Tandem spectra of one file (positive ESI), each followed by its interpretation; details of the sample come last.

{"spectrumId": "F1", "charge": "1+", "precMz": 378.3339, "peak_list": [[57.0704, 29, "C4H9+"], [70.0655, 4, "C4H8N+"], [71.0858, 31, "C5H11+"], [81.0700, 5, "C6H9+"], [83.0856, 5, "C6H11+"], [85.1013, 18, "C6H13+"], [87.0442, 5, "C4H7O2+"], [89.0598, 23], [95.0855, 6, "C7H11+"], [103.0390, 4], [133.0859, 7], [151.0970, 10], [337.1049, 7], [378.3349, 100, "precursor"]]}
-> Composition C22H45NNaO2+; not identified further. This ion alone may not settle the call. Estimated probability 0.97. tR 5.0 min.

{"spectrumId": "F2", "charge": "1+", "precMz": 524.3691, "peak_list": [[57.0704, 5, "C4H9+"], [60.0812, 5, "C3H10N+"], [69.0702, 6, "C5H9+"], [86.0965, 16, "C5H12N+"], [89.0598, 23], [97.1012, 5, "C7H13+"], [104.1070, 87, "C5H14NO+"], [111.1169, 6, "C8H15+"], [124.9997, 6, "C2H6O4P+"], [133.0859, 15], [184.0734, 100, "C5H15NO4P+"], [185.0770, 5], [506.3613, 5, "C26H53NO6P+ loss of H2O"], [524.3709, 13, "precursor"]]}
-> Fragments are those of a lysophosphatidylcholine. Mass fits LPC 18:0, C26H54NO7P, as [M+H]+. tR 4.5 min.

{"spectrumId": "F3", "charge": "1+", "precMz": 760.5856, "peak_list": [[57.0704, 3], [60.0812, 2], [71.0859, 3], [85.1013, 2], [86.0965, 11, "C5H12N+"], [87.0442, 2], [89.0598, 12], [124.9999, 4, "C2H6O4P+"], [133.0859, 6], [177.1124, 2], [184.0734, 100, "C5H15NO4P+"], [185.0769, 4]]}
-> [M+H]+ of PC 34:1, C42H82NO8P (rule-based lipid annotation). tR 4.9 min.

{"spectrumId": "F4", "charge": "1+", "precMz": 300.2894, "peak_list": [[57.0704, 11, "C4H9+"], [62.0605, 100, "C2H8NO+"], [69.0702, 8, "C5H9+"], [71.0859, 9, "C5H11+"], [81.0701, 8, "C6H9+"], [83.0857, 7, "C6H11+"], [85.1014, 5, "C6H13+"], [89.0597, 3], [95.0856, 10, "C7H11+"], [97.1013, 7, "C7H13+"], [109.1012, 6, "C8H13+"], [282.2783, 4, "C18H36NO+ loss of H2O"], [283.2620, 10, "C18H35O2+ loss of NH3"], [300.2893, 16, "precursor"]]}
-> Level 2: Palmitoylethanolamide | C18H37NO2 | [M+H]+ | CCCCCCCCCCCCCCCC(=O)NCCO Branching and double-bond position are not determined by this spectrum. (Organic acids and derivatives > Carboximidic acids and derivatives). tR 4.8 min.

{"spectrumId": "F5", "charge": "1+", "precMz": 575.4118, "peak_list": [[57.0704, 2, "C4H9+"], [71.0859, 2, "C5H11+"], [81.0702, 2], [89.0599, 4, "C4H9O2+"], [95.0856, 3, "C7H11+"], [97.1013, 2], [105.0336, 16, "C7H5O+"], [125.0961, 2, "C8H13O+"], [133.0858, 2], [163.0755, 58, "C10H11O2+"], [189.1122, 2, "C9H17O4+"], [227.1285, 3, "C12H19O4+"], [245.1379, 2], [575.4135, 100, "precursor"]]}
-> C29H60NaO9+; most likely C29H60O9 as [M+Na]+. No structure assigned. Class: Organooxygen compounds. This ion alone may not settle the call. Estimated probability 0.92. tR 4.6 min.

{"spectrumId": "F6", "charge": "1+", "precMz": 522.4362, "peak_list": [[55.0548, 11, "C4H7+"], [73.0651, 100, "C4H9O+"], [74.0684, 3], [89.0598, 3], [133.0860, 1], [145.1224, 14, "C8H17O2+"], [146.1256, 1], [447.3461, 1]]}
-> Composition C28H60NO7+; not identified further. This ion alone may not settle the call. Estimated probability 0.96. tR 4.9 min.

{"spectrumId": "F7", "charge": "1+", "precMz": 313.2733, "peak_list": [[57.0340, 18, "C3H5O+"], [57.0704, 60, "C4H9+"], [67.0546, 8, "C5H7+"], [69.0702, 11, "C5H9+"], [71.0858, 46, "C5H11+"], [81.0701, 18, "C6H9+"], [83.0857, 16, "C6H11+"], [85.1013, 29, "C6H13+"], [95.0856, 28, "C7H11+"], [97.1012, 9, "C7H13+"], [109.1012, 15, "C8H13+"], [123.1168, 7, "C9H15+"], [257.2474, 8, "C16H33O2+ loss of C3H4O"], [313.2730, 100, "precursor"]]}
-> Composition C19H37O3+; not identified further. Class: Glycerolipids. May be an in-source fragment. Estimated probability 1.00. tR 5.0 min.

{"spectrumId": "F8", "charge": "1+", "precMz": 265.2520, "peak_list": [[55.0547, 21, "C4H7+"], [57.0704, 21, "C4H9+"], [67.0546, 23, "C5H7+"], [69.0702, 53, "C5H9+"], [81.0701, 46, "C6H9+"], [83.0857, 50, "C6H11+"], [95.0856, 57, "C7H11+"], [97.1012, 45, "C7H13+"], [109.1012, 34, "C8H13+"], [121.1012, 40, "C9H13+"], [135.1167, 36, "C10H15+"], [149.1325, 26, "C11H17+"], [247.2419, 47, "C18H31+ loss of H2O"], [265.2523, 100, "precursor"]]}
-> Composition C18H33O+; not identified further. Class: Fatty Acyls. Estimated probability 1.00. tR 4.5 min.

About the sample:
Organism or sample type: Homo sapiens
MS platform: Q Exactive
Time: day 5
Material: feces
Method: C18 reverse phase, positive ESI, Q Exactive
Extract: ethanol-water (9:1)
